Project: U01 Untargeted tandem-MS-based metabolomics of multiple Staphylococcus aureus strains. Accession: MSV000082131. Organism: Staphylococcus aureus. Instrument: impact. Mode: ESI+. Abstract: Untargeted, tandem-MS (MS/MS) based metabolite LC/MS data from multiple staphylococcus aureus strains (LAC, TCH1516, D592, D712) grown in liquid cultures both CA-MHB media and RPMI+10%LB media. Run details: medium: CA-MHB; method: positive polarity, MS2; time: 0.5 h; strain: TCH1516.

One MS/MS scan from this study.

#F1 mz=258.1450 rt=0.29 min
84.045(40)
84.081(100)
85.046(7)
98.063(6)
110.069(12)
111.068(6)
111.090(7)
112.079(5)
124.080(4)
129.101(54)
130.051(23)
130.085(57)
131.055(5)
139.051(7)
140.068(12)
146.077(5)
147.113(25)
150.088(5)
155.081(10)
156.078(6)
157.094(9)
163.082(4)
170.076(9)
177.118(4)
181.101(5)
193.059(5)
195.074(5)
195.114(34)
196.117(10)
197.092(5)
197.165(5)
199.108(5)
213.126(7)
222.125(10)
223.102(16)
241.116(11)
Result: Ion formula C11H20N3O4+; adduct and structure open. Class: Carboxylic acids and derivatives. Estimated probability 0.99.
Peak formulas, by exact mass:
  84.045 C4H6NO+
  84.081 C5H10N+
  111.090 C6H11N2+
  129.101 C6H13N2O+
  130.051 C5H8NO3+
  130.085 C6H12NO2+
  139.051 C6H7N2O2+
  147.113 C6H15N2O2+
  155.081 C7H11N2O2+
  195.114 C10H15N2O2+ loss of CH5NO2
  197.092 C9H13N2O3+ loss of C2H7NO
  199.108 C9H15N2O3+ loss of C2H5NO
  222.125 C11H16N3O2+ loss of 2 H2O
  241.116 C11H17N2O4+ loss of NH3
